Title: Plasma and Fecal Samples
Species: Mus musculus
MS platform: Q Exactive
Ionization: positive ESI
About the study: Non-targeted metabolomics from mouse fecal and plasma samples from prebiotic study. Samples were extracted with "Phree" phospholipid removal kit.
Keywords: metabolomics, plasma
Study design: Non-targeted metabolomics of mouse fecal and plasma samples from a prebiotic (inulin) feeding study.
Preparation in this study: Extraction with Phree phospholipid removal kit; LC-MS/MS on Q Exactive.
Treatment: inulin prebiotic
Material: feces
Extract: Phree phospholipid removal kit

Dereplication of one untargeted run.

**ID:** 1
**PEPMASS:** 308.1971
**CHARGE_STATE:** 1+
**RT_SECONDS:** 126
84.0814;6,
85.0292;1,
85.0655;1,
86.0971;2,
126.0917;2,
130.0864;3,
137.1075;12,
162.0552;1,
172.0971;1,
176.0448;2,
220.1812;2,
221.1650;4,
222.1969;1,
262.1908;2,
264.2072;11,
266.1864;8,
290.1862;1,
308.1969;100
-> Ion C16H26N3O3+, likely [M+H]+ of C16H25N3O3; structure open.
Candidates for C16H25N3O3 [M+H]+, with the chance of each: CC(=O)NC(CCCCNCCCc1cccnc1)C(=O)O (in silico): 15%; CC(=O)NC(CCCCN=c1cc(C)n(C)c(C)c1)C(=O)O (in silico): 3%; none of these: 82%
Peak formulas, by exact mass: 84.0814 C5H10N+; 85.0292 C4H5O2+; 85.0655 C5H9O+; 86.0971 C5H12N+; 126.0917 C7H12NO+; 130.0864 C6H12NO2+; 137.1075 C8H13N2+; 162.0552 C9H8NO2+; 172.0971 C8H14NO3+; 220.1812 C13H22N3+; 221.1650 C13H21N2O+; 222.1969 C13H24N3+; 262.1908 C15H24N3O+; 264.2072 C15H26N3O+; 266.1864 C14H24N3O2+; 290.1862 C16H24N3O2+; 308.1969 C16H26N3O3+ precursor

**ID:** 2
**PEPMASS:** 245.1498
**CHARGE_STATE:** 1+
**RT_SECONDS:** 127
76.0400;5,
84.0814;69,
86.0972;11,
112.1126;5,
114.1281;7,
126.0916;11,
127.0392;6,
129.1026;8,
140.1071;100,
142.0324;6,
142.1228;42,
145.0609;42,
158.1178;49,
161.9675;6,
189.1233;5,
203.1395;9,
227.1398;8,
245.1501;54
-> Composition C11H21N2O4+; not identified further.
Peak formulas, by exact mass: 76.0400 C2H6NO2+; 84.0814 C5H10N+; 86.0972 C5H12N+; 112.1126 C7H14N+; 114.1281 C7H16N+; 126.0916 C7H12NO+; 127.0392 C6H7O3+; 129.1026 C6H13N2O+; 140.1071 C8H14NO+; 142.1228 C8H16NO+; 145.0609 C5H9N2O3+; 158.1178 C8H16NO2+; 189.1233 C8H17N2O3+; 203.1395 C9H19N2O3+; 227.1398 C11H19N2O3+; 245.1501 C11H21N2O4+ precursor

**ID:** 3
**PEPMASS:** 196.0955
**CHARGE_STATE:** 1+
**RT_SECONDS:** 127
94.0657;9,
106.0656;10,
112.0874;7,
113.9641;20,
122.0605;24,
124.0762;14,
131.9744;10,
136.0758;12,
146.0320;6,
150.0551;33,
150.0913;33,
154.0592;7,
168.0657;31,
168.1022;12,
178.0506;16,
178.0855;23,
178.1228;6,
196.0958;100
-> Composition C10H14NO3+; not identified further.
Peak formulas, by exact mass: 94.0657 C6H8N+; 106.0656 C7H8N+; 122.0605 C7H8NO+; 124.0762 C7H10NO+; 136.0758 C8H10NO+; 150.0551 C8H8NO2+; 150.0913 C9H12NO+; 168.0657 C8H10NO3+; 168.1022 C9H14NO2+; 196.0958 C10H14NO3+ precursor

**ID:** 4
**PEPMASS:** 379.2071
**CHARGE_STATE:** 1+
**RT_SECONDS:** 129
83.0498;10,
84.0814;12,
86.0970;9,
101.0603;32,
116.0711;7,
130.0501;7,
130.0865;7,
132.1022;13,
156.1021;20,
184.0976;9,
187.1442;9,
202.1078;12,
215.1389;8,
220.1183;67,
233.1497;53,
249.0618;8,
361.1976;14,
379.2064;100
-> Ion C16H31N2O8+, likely [M+H]+ of C16H30N2O8; structure open.
Peak formulas, by exact mass: 83.0498 C5H7O+; 84.0814 C5H10N+; 86.0970 C5H12N+; 101.0603 C5H9O2+; 116.0711 C5H10NO2+; 130.0501 C5H8NO3+; 130.0865 C6H12NO2+; 132.1022 C6H14NO2+; 156.1021 C8H14NO2+; 184.0976 C9H14NO3+; 187.1442 C9H19N2O2+; 202.1078 C9H16NO4+; 215.1389 C10H19N2O3+; 220.1183 C9H18NO5+; 233.1497 C10H21N2O4+; 249.0618 C9H13O8+; 361.1976 C16H29N2O7+; 379.2064 C16H31N2O8+ precursor

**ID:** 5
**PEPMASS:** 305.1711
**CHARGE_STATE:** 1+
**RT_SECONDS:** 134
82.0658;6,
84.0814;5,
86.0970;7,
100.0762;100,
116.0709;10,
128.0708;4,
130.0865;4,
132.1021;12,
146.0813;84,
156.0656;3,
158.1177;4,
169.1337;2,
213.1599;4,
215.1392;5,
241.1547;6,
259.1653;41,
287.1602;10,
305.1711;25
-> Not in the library, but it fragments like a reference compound (CC(NC(C(=O)O)C(C)O)C(=O)O) offset by +113.0841 = +C6H11NO. 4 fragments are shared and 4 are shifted. So [M+H]+ of C13H24N2O6. Treat the relationship as a lead only.
Peak formulas, by exact mass: 82.0658 C5H8N+; 84.0814 C5H10N+; 100.0762 C5H10NO+; 128.0708 C6H10NO2+; 146.0813 C6H12NO3+; 156.0656 C7H10NO3+; 169.1337 C9H17N2O+; 213.1599 C11H21N2O2+; 215.1392 C10H19N2O3+; 241.1547 C12H21N2O3+; 259.1653 C12H23N2O4+; 287.1602 C13H23N2O5+; 305.1711 C13H25N2O6+ precursor

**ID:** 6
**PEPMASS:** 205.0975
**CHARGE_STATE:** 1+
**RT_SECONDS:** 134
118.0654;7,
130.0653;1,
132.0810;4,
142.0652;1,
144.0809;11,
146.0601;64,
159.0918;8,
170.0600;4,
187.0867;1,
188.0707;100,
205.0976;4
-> Tryptophan, C11H12N2O2, [M+H]+, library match (level 2). SMILES NC(Cc1c[nH]c2ccccc12)C(=O)O The spectrum does not separate it from O=C(O)CNCc1c[nH]c2ccccc12.
Peak formulas, by exact mass: 118.0654 C8H8N+; 130.0653 C9H8N+; 132.0810 C9H10N+; 142.0652 C10H8N+; 144.0809 C10H10N+; 146.0601 C9H8NO+; 159.0918 C10H11N2+; 170.0600 C11H8NO+; 188.0707 C11H10NO2+; 205.0976 C11H13N2O2+ precursor

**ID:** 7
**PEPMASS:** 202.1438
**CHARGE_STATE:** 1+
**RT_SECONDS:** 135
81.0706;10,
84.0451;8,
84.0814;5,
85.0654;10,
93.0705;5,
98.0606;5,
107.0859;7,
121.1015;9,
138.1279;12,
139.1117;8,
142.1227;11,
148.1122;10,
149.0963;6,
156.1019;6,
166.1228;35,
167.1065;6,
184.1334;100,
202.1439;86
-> Ion C10H20NO3+, likely [M+H]+ of C10H19NO3; structure open.
Candidates for C10H19NO3 [M+H]+, with the chance of each: 10-amino-9-oxodecanoic acid, NCC(=O)CCCCCCCC(=O)O: 10%; none of these: 90%
Peak formulas, by exact mass: 81.0706 C6H9+; 84.0451 C4H6NO+; 84.0814 C5H10N+; 85.0654 C5H9O+; 93.0705 C7H9+; 98.0606 C5H8NO+; 107.0859 C8H11+; 121.1015 C9H13+; 138.1279 C9H16N+; 139.1117 C9H15O+; 142.1227 C8H16NO+; 148.1122 C10H14N+; 149.0963 C10H13O+; 156.1019 C8H14NO2+; 166.1228 C10H16NO+; 167.1065 C10H15O2+; 184.1334 C10H18NO2+; 202.1439 C10H20NO3+ precursor

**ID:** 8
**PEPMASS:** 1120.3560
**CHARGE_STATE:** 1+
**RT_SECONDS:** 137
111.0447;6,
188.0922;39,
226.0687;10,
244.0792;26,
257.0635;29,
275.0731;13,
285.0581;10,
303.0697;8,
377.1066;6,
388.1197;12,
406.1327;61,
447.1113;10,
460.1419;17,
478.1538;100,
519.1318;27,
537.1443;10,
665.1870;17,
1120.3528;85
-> Unknown.

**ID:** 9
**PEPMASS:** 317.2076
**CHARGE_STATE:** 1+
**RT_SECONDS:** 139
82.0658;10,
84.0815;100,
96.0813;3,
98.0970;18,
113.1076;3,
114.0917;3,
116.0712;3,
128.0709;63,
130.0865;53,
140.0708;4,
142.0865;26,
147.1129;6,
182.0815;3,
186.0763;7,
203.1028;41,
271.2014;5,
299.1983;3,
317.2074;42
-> Ion C15H29N2O5+, likely [M+H]+ of C15H28N2O5; structure open. Class: Carboxylic acids and derivatives.
Peak formulas, by exact mass: 82.0658 C5H8N+; 84.0815 C5H10N+; 98.0970 C6H12N+; 128.0709 C6H10NO2+; 130.0865 C6H12NO2+; 142.0865 C7H12NO2+; 147.1129 C6H15N2O2+; 186.0763 C8H12NO4+; 203.1028 C8H15N2O4+; 271.2014 C14H27N2O3+; 317.2074 C15H29N2O5+ precursor

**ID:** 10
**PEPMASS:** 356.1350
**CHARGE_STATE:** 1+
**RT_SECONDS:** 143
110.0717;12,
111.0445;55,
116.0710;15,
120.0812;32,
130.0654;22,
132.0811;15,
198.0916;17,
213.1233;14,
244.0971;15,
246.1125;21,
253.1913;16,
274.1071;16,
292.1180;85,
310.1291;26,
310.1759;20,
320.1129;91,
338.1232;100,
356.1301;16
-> Ion C16H22NO8+, likely [M+H]+ of C16H21NO8; structure open.
Candidates for C16H21NO8 [M+H]+, with the chance of each: COC1C(C(=O)NC(Cc2ccccc2)C(=O)O)OC(O)C(O)C1O (in silico): 10%; COC1C(O)OC(C(=O)NC(Cc2ccccc2)C(=O)O)C(O)C1O (in silico): 3%; none of these: 87%
Peak formulas, by exact mass: 111.0445 C6H7O2+; 116.0710 C5H10NO2+; 120.0812 C8H10N+; 130.0654 C9H8N+; 132.0811 C9H10N+; 198.0916 C13H12NO+; 244.0971 C14H14NO3+; 246.1125 C14H16NO3+; 274.1071 C15H16NO4+; 292.1180 C15H18NO5+; 310.1291 C15H20NO6+; 320.1129 C16H18NO6+; 338.1232 C16H20NO7+

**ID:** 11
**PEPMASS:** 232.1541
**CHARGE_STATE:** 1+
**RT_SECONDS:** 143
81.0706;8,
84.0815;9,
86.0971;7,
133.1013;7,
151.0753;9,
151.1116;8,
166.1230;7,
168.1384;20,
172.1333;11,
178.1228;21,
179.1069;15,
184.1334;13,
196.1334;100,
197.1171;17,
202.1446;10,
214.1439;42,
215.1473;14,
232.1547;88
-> Composition C11H22NO4+; not identified further.
Peak formulas, by exact mass: 81.0706 C6H9+; 84.0815 C5H10N+; 86.0971 C5H12N+; 133.1013 C10H13+; 151.0753 C9H11O2+; 151.1116 C10H15O+; 166.1230 C10H16NO+; 168.1384 C10H18NO+; 172.1333 C9H18NO2+; 178.1228 C11H16NO+; 179.1069 C11H15O2+; 184.1334 C10H18NO2+; 196.1334 C11H18NO2+; 197.1171 C11H17O3+; 202.1446 C10H20NO3+; 214.1439 C11H20NO3+; 232.1547 C11H22NO4+ precursor

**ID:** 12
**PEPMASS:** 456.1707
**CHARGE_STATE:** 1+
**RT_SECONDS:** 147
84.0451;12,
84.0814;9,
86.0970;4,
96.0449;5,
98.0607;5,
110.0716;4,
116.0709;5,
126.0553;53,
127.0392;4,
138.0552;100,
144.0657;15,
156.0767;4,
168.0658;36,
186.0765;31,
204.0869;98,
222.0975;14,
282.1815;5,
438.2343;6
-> Ion C17H30NO13+, likely [M+H]+ of C17H29NO13; structure open.
Peak formulas, by exact mass: 84.0451 C4H6NO+; 84.0814 C5H10N+; 96.0449 C5H6NO+; 98.0607 C5H8NO+; 116.0709 C5H10NO2+; 126.0553 C6H8NO2+; 138.0552 C7H8NO2+; 144.0657 C6H10NO3+; 168.0658 C8H10NO3+; 186.0765 C8H12NO4+; 204.0869 C8H14NO5+; 222.0975 C8H16NO6+

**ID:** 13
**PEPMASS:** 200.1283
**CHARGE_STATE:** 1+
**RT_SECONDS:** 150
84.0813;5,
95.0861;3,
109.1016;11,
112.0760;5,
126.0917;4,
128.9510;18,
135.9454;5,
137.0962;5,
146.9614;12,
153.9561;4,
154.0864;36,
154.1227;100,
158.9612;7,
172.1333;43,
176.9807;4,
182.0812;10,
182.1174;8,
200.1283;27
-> Composition C10H18NO3+; not identified further.
Peak formulas, by exact mass: 84.0813 C5H10N+; 109.1016 C8H13+; 112.0760 C6H10NO+; 126.0917 C7H12NO+; 137.0962 C9H13O+; 154.0864 C8H12NO2+; 154.1227 C9H16NO+; 172.1333 C9H18NO2+; 182.1174 C10H16NO2+; 200.1283 C10H18NO3+ precursor

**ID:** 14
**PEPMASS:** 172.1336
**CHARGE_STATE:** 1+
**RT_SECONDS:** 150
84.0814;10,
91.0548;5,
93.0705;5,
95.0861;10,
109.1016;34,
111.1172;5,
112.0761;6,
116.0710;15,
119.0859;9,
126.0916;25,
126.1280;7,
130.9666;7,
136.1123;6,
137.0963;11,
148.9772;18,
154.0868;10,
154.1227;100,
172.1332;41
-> Composition C9H18NO2+; not identified further. Co-elutes with 13, which gives this ion as a fragment: possibly formed in the source.
Peak formulas, by exact mass: 84.0814 C5H10N+; 91.0548 C7H7+; 93.0705 C7H9+; 95.0861 C7H11+; 109.1016 C8H13+; 111.1172 C8H15+; 112.0761 C6H10NO+; 116.0710 C5H10NO2+; 119.0859 C9H11+; 126.0916 C7H12NO+; 126.1280 C8H16N+; 136.1123 C9H14N+; 137.0963 C9H13O+; 154.1227 C9H16NO+; 172.1332 C9H18NO2+ precursor

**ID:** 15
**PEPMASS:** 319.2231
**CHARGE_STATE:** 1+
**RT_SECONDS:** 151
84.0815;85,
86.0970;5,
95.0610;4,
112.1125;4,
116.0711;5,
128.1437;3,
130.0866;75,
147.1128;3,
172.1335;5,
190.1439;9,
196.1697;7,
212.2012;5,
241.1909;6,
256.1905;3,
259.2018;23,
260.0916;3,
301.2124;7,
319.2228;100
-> Ion C15H31N2O5+, likely [M+H]+ of C15H30N2O5; structure open. Class: Carboxylic acids and derivatives.
Peak formulas, by exact mass: 84.0815 C5H10N+; 86.0970 C5H12N+; 95.0610 C5H7N2+; 112.1125 C7H14N+; 116.0711 C5H10NO2+; 130.0866 C6H12NO2+; 147.1128 C6H15N2O2+; 172.1335 C9H18NO2+; 190.1439 C9H20NO3+; 196.1697 C12H22NO+; 212.2012 C13H26NO+; 241.1909 C13H25N2O2+; 259.2018 C13H27N2O3+; 301.2124 C15H29N2O4+; 319.2228 C15H31N2O5+ precursor

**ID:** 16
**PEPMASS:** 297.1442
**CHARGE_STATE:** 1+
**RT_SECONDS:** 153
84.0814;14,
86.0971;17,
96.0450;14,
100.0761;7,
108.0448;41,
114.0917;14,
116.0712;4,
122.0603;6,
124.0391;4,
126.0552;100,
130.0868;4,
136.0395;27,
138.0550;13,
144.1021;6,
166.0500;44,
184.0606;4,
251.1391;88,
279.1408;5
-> No annotation.

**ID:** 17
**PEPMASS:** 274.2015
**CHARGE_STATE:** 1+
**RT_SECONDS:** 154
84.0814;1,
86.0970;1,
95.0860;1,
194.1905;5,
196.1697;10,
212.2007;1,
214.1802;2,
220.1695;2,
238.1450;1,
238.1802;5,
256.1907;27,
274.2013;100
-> Ion C14H28NO4+, likely [M+H]+ of C14H27NO4; structure open.
Peak formulas, by exact mass: 194.1905 C13H24N+; 196.1697 C12H22NO+; 212.2007 C13H26NO+; 214.1802 C12H24NO2+; 220.1695 C14H22NO+; 238.1802 C14H24NO2+; 256.1907 C14H26NO3+; 274.2013 C14H28NO4+ precursor

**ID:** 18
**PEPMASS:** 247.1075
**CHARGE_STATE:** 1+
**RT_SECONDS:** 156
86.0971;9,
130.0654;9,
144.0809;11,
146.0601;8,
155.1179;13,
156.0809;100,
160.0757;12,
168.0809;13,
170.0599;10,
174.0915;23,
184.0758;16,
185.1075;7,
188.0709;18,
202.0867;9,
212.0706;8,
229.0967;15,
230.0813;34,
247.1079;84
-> Ion C13H15N2O3+, likely [M+H]+ of C13H14N2O3; structure open.
Candidates for C13H14N2O3 [M+H]+, with the chance of each: O=C(O)C1Cc2c([nH]c3ccccc23)C(CO)N1: 43%; 2-amino-5-(1H-indol-3-yl)-4-oxopentanoic acid, NC(CC(=O)Cc1c[nH]c2ccccc12)C(=O)O: 4%; none of these: 53%
Peak formulas, by exact mass: 130.0654 C9H8N+; 144.0809 C10H10N+; 146.0601 C9H8NO+; 156.0809 C11H10N+; 160.0757 C10H10NO+; 168.0809 C12H10N+; 170.0599 C11H8NO+; 174.0915 C11H12NO+; 184.0758 C12H10NO+; 185.1075 C12H13N2+; 188.0709 C11H10NO2+; 202.0867 C12H12NO2+; 212.0706 C13H10NO2+; 229.0967 C13H13N2O2+; 230.0813 C13H12NO3+; 247.1079 C13H15N2O3+ precursor

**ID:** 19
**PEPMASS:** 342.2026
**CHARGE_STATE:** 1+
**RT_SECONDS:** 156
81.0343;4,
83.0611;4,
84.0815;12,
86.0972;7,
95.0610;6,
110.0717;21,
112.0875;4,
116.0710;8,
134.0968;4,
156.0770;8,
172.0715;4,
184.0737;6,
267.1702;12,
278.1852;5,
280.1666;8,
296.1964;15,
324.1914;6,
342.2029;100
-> Ion C16H28N3O5+, likely [M+H]+ of C16H27N3O5; structure open.
Peak formulas, by exact mass: 81.0343 C5H5O+; 83.0611 C4H7N2+; 84.0815 C5H10N+; 86.0972 C5H12N+; 95.0610 C5H7N2+; 110.0717 C5H8N3+; 112.0875 C5H10N3+; 116.0710 C5H10NO2+; 134.0968 C9H12N+; 156.0770 C6H10N3O2+; 172.0715 C6H10N3O3+; 184.0737 C9H12O4+•; 267.1702 C14H23N2O3+; 280.1666 C14H22N3O3+; 296.1964 C15H26N3O3+; 324.1914 C16H26N3O4+; 342.2029 C16H28N3O5+ precursor

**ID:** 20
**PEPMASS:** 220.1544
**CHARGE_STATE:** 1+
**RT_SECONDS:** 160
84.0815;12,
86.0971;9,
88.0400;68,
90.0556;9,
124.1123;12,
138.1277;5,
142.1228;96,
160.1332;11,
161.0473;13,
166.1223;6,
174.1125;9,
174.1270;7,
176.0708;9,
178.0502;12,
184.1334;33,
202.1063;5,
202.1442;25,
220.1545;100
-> Composition C10H22NO4+; not identified further.
Peak formulas, by exact mass: 84.0815 C5H10N+; 86.0971 C5H12N+; 88.0400 C3H6NO2+; 90.0556 C3H8NO2+; 124.1123 C8H14N+; 138.1277 C9H16N+; 142.1228 C8H16NO+; 160.1332 C8H18NO2+; 166.1223 C10H16NO+; 174.1125 C8H16NO3+; 184.1334 C10H18NO2+; 202.1442 C10H20NO3+; 220.1545 C10H22NO4+ precursor

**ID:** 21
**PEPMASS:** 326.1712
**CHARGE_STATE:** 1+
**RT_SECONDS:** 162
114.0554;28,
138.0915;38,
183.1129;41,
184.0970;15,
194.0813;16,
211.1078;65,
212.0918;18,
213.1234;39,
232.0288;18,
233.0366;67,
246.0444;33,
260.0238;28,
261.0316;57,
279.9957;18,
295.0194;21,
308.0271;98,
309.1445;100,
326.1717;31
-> Ion C15H24N3O5+, likely [M+H]+ of C15H23N3O5; structure open.
Peak formulas, by exact mass: 114.0554 C5H8NO2+; 138.0915 C8H12NO+; 183.1129 C9H15N2O2+; 184.0970 C9H14NO3+; 194.0813 C10H12NO3+; 211.1078 C10H15N2O3+; 212.0918 C10H14NO4+; 213.1234 C10H17N2O3+; 309.1445 C15H21N2O5+; 326.1717 C15H24N3O5+ precursor

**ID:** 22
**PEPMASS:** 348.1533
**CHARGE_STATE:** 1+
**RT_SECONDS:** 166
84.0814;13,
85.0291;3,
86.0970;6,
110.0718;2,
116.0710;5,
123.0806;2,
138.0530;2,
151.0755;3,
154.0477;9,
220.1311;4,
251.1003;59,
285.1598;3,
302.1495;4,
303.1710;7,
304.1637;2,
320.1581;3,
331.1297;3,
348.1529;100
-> Ion C15H23N3NaO5+, likely [M+Na]+ of C15H23N3O5; structure open.
Candidates for C15H23N3O5 [M+Na]+, with the chance of each: O=C(O)C1CCCN1C(=O)C1CCCN1C(=O)C1CC(O)CN1: 20%; CC(=O)NC(C)C(=O)N1CCCC1C(=O)N1CCCC1C(=O)O (in silico): 9%; none of these: 71%
Peak formulas, by exact mass: 84.0814 C5H10N+; 85.0291 C4H5O2+; 86.0970 C5H12N+; 110.0718 C5H8N3+; 116.0710 C5H10NO2+; 151.0755 C9H11O2+; 154.0477 C5H9NNaO3+; 220.1311 C11H19NNaO2+; 251.1003 C10H16N2NaO4+; 302.1495 C14H21N3NaO3+; 320.1581 C14H23N3NaO4+; 348.1529 C15H23N3NaO5+ precursor

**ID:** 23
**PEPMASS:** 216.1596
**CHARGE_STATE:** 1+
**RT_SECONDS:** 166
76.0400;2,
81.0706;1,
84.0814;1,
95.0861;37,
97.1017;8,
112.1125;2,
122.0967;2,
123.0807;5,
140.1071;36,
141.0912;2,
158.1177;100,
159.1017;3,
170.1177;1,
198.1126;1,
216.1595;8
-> Composition C11H22NO3+; not identified further.
Peak formulas, by exact mass: 95.0861 C7H11+; 97.1017 C7H13+; 123.0807 C8H11O+; 140.1071 C8H14NO+; 158.1177 C8H16NO2+; 216.1595 C11H22NO3+ precursor

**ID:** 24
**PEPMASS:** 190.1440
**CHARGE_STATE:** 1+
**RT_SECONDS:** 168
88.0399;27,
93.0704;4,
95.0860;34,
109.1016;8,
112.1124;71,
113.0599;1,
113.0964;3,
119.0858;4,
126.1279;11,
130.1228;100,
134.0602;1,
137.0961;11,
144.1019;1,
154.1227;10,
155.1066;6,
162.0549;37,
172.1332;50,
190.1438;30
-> Ion C9H20NO3+, likely [M+H]+ of C9H19NO3; structure open.
Candidates for C9H19NO3 [M+H]+, with the chance of each: CCCCCC(O)C(N)CC(=O)O (in silico): 12%; CCCCC(O)CC(N)CC(=O)O (in silico): 5%; none of these: 83%
Peak formulas, by exact mass: 88.0399 C3H6NO2+; 93.0704 C7H9+; 95.0860 C7H11+; 109.1016 C8H13+; 112.1124 C7H14N+; 126.1279 C8H16N+; 130.1228 C7H16NO+; 137.0961 C9H13O+; 154.1227 C9H16NO+; 155.1066 C9H15O2+; 172.1332 C9H18NO2+; 190.1438 C9H20NO3+ precursor

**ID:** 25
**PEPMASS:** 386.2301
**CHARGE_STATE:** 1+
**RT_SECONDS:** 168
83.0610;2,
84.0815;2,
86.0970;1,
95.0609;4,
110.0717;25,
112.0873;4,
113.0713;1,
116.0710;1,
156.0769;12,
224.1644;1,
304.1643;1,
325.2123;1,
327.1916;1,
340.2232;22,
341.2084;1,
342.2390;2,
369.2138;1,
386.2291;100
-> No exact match. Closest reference: a known compound, CCCCCC(C)NC(Cc1cnc[nH]1)C(=O)O ([M+H]+ 254.1863), shifted by +132.0423 (+C5H8O4). 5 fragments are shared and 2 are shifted. So [M+H]+ of C18H31N3O6. The formula is firmer than the structure.
Peak formulas, by exact mass: 83.0610 C4H7N2+; 95.0609 C5H7N2+; 110.0717 C5H8N3+; 112.0873 C5H10N3+; 156.0769 C6H10N3O2+; 340.2232 C17H30N3O4+; 342.2390 C17H32N3O4+; 386.2291 C18H32N3O6+ precursor

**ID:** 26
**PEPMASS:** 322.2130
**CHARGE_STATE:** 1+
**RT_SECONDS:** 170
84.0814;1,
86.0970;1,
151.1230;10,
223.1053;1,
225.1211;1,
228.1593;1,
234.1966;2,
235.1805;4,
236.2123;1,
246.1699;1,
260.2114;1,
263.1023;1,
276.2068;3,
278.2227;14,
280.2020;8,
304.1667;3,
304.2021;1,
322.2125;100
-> Ion formula probably C17H28N3O3+.
Candidates for C17H27N3O3 [M+H]+, with the chance of each: CC(=O)NC(CCCCNCCCCc1cccnc1)C(=O)O (in silico): 16%; none of these: 84%
Peak formulas, by exact mass: 84.0814 C5H10N+; 86.0970 C5H12N+; 151.1230 C9H15N2+; 228.1593 C12H22NO3+; 234.1966 C14H24N3+; 235.1805 C14H23N2O+; 236.2123 C14H26N3+; 260.2114 C16H26N3+; 276.2068 C16H26N3O+; 278.2227 C16H28N3O+; 280.2020 C15H26N3O2+; 304.2021 C17H26N3O2+; 322.2125 C17H28N3O3+ precursor

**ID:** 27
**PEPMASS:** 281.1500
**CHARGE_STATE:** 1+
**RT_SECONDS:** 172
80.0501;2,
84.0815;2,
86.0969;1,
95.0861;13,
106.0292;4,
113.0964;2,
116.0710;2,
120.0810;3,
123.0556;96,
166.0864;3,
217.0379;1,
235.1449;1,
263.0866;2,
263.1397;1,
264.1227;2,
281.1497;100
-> Ion formula probably C14H21N2O4+.
Peak formulas, by exact mass: 95.0861 C7H11+; 106.0292 C6H4NO+; 123.0556 C6H7N2O+; 281.1497 C14H21N2O4+ precursor

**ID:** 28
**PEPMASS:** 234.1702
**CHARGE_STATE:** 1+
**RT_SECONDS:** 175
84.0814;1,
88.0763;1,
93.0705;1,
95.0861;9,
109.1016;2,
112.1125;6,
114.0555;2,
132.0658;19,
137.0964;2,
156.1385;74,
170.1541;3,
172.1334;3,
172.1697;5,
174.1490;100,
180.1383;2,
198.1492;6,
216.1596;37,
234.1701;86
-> Ion C11H24NO4+, likely [M+H]+ of C11H23NO4; structure open.
Candidates for C11H23NO4 [M+H]+, with the chance of each: CCCCCC(O)C(CC(=O)O)NCCO (in silico): 10%; none of these: 90%
Peak formulas, by exact mass: 95.0861 C7H11+; 112.1125 C7H14N+; 132.0658 C5H10NO3+; 156.1385 C9H18NO+; 172.1697 C10H22NO+; 174.1490 C9H20NO2+; 198.1492 C11H20NO2+; 216.1596 C11H22NO3+; 234.1701 C11H24NO4+ precursor

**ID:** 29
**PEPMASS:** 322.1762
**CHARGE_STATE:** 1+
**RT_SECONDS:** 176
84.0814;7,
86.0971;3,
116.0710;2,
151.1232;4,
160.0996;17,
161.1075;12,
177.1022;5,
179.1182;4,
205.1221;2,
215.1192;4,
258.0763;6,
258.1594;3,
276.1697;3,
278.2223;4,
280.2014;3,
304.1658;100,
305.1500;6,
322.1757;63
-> Composition C16H24N3O4+; not identified further.
Peak formulas, by exact mass: 84.0814 C5H10N+; 160.0996 C10H12N2+•; 161.1075 C10H13N2+; 177.1022 C10H13N2O+; 304.1658 C16H22N3O3+; 305.1500 C16H21N2O4+; 322.1757 C16H24N3O4+ precursor
